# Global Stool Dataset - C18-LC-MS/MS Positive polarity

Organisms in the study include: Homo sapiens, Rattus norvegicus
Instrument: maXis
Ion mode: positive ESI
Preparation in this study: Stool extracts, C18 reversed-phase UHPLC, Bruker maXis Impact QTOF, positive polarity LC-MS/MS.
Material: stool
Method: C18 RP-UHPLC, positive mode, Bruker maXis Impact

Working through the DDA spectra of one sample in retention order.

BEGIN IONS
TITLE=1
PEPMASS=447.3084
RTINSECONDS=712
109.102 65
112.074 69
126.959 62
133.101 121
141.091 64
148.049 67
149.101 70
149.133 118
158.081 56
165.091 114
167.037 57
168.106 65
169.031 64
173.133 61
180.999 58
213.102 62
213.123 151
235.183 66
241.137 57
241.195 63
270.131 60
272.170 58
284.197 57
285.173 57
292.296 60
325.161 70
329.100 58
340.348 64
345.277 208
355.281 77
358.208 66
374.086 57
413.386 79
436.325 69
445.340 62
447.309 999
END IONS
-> Not annotated.

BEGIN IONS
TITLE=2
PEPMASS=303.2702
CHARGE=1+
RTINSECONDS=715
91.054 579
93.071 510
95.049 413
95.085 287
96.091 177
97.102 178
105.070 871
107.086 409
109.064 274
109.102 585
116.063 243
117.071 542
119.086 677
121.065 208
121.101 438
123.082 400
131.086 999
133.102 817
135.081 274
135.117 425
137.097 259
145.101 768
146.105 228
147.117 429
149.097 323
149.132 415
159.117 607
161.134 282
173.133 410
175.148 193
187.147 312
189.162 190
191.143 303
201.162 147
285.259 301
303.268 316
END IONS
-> Ion formula C21H35O+; adduct and structure open.
Annotated peaks: 303.268 = C21H35O+ (precursor); 285.259 = C21H33+ (loss of H2O); 191.143 = C13H19O+ (loss of C8H16); 187.147 = C14H19+ (loss of C7H16O); 175.148 = C13H19+ (loss of C8H16O); 173.133 = C13H17+ (loss of C8H18O); 161.134 = C12H17+ (loss of C9H18O); 159.117 = C12H15+ (loss of C9H20O); 149.132 = C11H17+ (loss of C10H18O); 149.097 = C10H13O+ (loss of C11H22); 147.117 = C11H15+ (loss of C10H20O); 145.101 = C11H13+ (loss of C10H22O); 137.097 = C9H13O+ (loss of C12H22); 135.117 = C10H15+ (loss of C11H20O); 135.081 = C9H11O+ (loss of C12H24); 133.102 = C10H13+ (loss of C11H22O); 131.086 = C10H11+ (loss of C11H24O); 123.082 = C8H11O+ (loss of C13H24); 121.101 = C9H13+ (loss of C12H22O); 121.065 = C8H9O+ (loss of C13H26); 119.086 = C9H11+ (loss of C12H24O); 117.071 = C9H9+ (loss of C12H26O); 109.102 = C8H13+ (loss of C13H22O); 109.064 = C7H9O+ (loss of C14H26); 107.086 = C8H11+ (loss of C13H24O); 105.070 = C8H9+ (loss of C13H26O); 97.102 = C7H13+; 95.085 = C7H11+; 95.049 = C6H7O+; 93.071 = C7H9+; 91.054 = C7H7+

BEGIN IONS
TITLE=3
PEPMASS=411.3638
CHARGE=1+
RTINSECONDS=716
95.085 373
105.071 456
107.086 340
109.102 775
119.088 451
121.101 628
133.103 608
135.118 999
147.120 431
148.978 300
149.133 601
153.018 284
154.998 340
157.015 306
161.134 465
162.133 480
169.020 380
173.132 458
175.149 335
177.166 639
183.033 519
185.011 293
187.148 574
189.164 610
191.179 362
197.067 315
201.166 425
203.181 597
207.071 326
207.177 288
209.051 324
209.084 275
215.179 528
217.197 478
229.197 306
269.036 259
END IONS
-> Tentative composition C29H47O+.
Annotated peaks: 229.197 = C17H25+ (loss of C12H22O); 217.197 = C16H25+ (loss of C13H22O); 215.179 = C16H23+ (loss of C13H24O); 207.177 = C14H23O+; 203.181 = C15H23+; 201.166 = C15H21+; 191.179 = C14H23+; 189.164 = C14H21+; 187.148 = C14H19+; 177.166 = C13H21+; 175.149 = C13H19+; 173.132 = C13H17+; 161.134 = C12H17+; 149.133 = C11H17+; 135.118 = C10H15+; 133.103 = C10H13+; 121.101 = C9H13+; 119.088 = C9H11+; 109.102 = C8H13+; 107.086 = C8H11+; 105.071 = C8H9+; 95.085 = C7H11+

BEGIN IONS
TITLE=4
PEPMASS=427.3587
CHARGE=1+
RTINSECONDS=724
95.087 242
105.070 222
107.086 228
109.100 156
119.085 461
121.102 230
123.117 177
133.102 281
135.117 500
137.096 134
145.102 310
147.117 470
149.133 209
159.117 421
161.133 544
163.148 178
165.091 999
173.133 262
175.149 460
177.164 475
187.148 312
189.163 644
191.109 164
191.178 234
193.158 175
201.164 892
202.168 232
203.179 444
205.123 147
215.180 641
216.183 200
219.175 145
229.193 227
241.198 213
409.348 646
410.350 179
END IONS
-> Ion formula C29H47O2+; adduct and structure open.
Annotated peaks: 409.348 = C29H45O+ (loss of H2O); 241.198 = C18H25+ (loss of C11H22O2); 219.175 = C15H23O+; 215.180 = C16H23+; 205.123 = C13H17O2+; 203.179 = C15H23+; 201.164 = C15H21+; 193.158 = C13H21O+; 191.178 = C14H23+; 191.109 = C12H15O2+; 189.163 = C14H21+; 187.148 = C14H19+; 177.164 = C13H21+; 175.149 = C13H19+; 173.133 = C13H17+; 165.091 = C10H13O2+; 163.148 = C12H19+; 161.133 = C12H17+; 159.117 = C12H15+; 149.133 = C11H17+; 147.117 = C11H15+; 145.102 = C11H13+; 137.096 = C9H13O+; 135.117 = C10H15+; 133.102 = C10H13+; 123.117 = C9H15+; 121.102 = C9H13+; 119.085 = C9H11+; 109.100 = C8H13+; 107.086 = C8H11+; 105.070 = C8H9+; 95.087 = C7H11+

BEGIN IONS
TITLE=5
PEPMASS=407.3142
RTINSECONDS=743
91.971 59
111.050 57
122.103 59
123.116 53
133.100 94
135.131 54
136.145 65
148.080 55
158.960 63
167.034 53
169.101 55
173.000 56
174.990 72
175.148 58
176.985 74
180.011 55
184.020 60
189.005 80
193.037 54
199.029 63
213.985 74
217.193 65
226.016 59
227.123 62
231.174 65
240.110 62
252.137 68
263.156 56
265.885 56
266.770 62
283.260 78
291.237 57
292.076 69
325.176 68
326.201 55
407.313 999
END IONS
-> Not annotated.

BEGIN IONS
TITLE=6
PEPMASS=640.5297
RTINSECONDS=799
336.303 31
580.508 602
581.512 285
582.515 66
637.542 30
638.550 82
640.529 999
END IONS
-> No confident match or formula.

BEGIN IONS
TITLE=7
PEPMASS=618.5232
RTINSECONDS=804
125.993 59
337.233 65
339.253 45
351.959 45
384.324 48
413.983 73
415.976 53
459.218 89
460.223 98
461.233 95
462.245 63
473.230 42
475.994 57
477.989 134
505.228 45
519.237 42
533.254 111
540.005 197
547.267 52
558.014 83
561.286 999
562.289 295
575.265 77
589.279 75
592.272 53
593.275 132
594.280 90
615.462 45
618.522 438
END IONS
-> Unassigned.

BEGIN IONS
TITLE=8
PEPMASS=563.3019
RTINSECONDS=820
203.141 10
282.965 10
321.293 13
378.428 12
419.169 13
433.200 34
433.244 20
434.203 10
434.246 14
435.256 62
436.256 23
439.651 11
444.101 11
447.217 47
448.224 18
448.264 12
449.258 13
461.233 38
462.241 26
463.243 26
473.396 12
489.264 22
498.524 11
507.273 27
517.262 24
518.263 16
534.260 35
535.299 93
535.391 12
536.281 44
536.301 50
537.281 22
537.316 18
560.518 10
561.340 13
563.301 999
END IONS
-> Unknown.

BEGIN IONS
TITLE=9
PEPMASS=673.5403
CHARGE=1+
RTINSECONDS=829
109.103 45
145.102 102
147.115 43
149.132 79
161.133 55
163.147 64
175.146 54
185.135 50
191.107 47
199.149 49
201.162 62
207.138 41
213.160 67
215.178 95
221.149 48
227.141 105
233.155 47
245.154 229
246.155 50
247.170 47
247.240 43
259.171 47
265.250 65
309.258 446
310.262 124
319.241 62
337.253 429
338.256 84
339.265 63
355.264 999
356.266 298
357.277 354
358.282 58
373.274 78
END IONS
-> Likely formula C42H72O6 ([M+H]+, ion C42H73O6+).
Ranked candidates for C42H72O6 [M+H]+: CCCCCCC(O)CCCCCCCCCCC(=O)OC1CCC2(C)C(CCC3C2CC(=O)C2(C)C(C(C)CCC(=O)O)CCC32)C1 (in silico), p=9%; CCCCCCCCC=CCCCCCCCC(=O)OC1CCC2(C)C(C1)CC(O)C1C2CC(O)C2(C)C(C(C)CCC(=O)O)CCC12, p=7%; other, p=84%
Annotated peaks: 373.274 = C24H37O3+; 357.277 = C24H37O2+; 355.264 = C24H35O2+; 337.253 = C24H33O+; 319.241 = C24H31+; 309.258 = C23H33+; 259.171 = C17H23O2+; 247.170 = C16H23O2+; 245.154 = C16H21O2+; 233.155 = C15H21O2+; 215.178 = C16H23+; 207.138 = C13H19O2+; 199.149 = C15H19+; 191.107 = C12H15O2+; 185.135 = C14H17+; 163.147 = C12H19+; 161.133 = C12H17+; 149.132 = C11H17+; 145.102 = C11H13+; 109.103 = C8H13+

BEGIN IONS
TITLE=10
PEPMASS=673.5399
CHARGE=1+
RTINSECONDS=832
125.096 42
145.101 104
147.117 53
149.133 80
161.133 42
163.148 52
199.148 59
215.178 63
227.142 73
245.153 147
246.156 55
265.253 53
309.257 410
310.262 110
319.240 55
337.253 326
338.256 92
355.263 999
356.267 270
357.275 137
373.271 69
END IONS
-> Likely formula C42H72O6 ([M+H]+, ion C42H73O6+).
Ranked candidates for C42H72O6 [M+H]+: CCCCCCC(O)CCCCCCCCCCC(=O)OC1CCC2(C)C(CCC3C2CC(=O)C2(C)C(C(C)CCC(=O)O)CCC32)C1 (in silico), p=9%; CCCCCCCCC=CCCCCCCCC(=O)OC1CCC2(C)C(C1)CC(O)C1C2CC(O)C2(C)C(C(C)CCC(=O)O)CCC12, p=7%; other, p=84%
Annotated peaks: 373.271 = C24H37O3+; 355.263 = C24H35O2+; 337.253 = C24H33O+; 319.240 = C24H31+; 309.257 = C23H33+; 265.253 = C18H33O+; 245.153 = C16H21O2+; 227.142 = C16H19O+; 215.178 = C16H23+; 199.148 = C15H19+; 163.148 = C12H19+; 161.133 = C12H17+; 149.133 = C11H17+; 147.117 = C11H15+; 145.101 = C11H13+; 125.096 = C8H13O+

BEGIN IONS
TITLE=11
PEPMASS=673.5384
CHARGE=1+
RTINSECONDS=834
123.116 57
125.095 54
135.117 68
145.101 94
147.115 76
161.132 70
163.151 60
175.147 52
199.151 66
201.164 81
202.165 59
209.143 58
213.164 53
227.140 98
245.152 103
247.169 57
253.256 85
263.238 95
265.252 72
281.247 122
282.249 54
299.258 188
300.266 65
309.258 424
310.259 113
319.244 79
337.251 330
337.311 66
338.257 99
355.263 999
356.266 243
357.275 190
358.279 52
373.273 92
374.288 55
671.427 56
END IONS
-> Likely formula C42H72O6 ([M+H]+, ion C42H73O6+). Class: Steroids and steroid derivatives.
Ranked candidates for C42H72O6 [M+H]+: CCCCCCC(O)CCCCCCCCCCC(=O)OC1CCC2(C)C(CCC3C2CC(=O)C2(C)C(C(C)CCC(=O)O)CCC32)C1 (in silico), p=9%; CCCCCCCCC=CCCCCCCCC(=O)OC1CCC2(C)C(C1)CC(O)C1C2CC(O)C2(C)C(C(C)CCC(=O)O)CCC12, p=7%; other, p=84%
Annotated peaks: 373.273 = C24H37O3+; 355.263 = C24H35O2+; 337.311 = C22H41O2+; 337.251 = C24H33O+; 319.244 = C24H31+; 309.258 = C23H33+; 299.258 = C18H35O3+; 281.247 = C18H33O2+; 265.252 = C18H33O+; 263.238 = C18H31O+; 253.256 = C17H33O+; 247.169 = C16H23O2+; 245.152 = C16H21O2+; 213.164 = C16H21+; 201.164 = C15H21+; 199.151 = C15H19+; 175.147 = C13H19+; 161.132 = C12H17+; 145.101 = C11H13+; 135.117 = C10H15+; 125.095 = C8H13O+; 123.116 = C9H15+
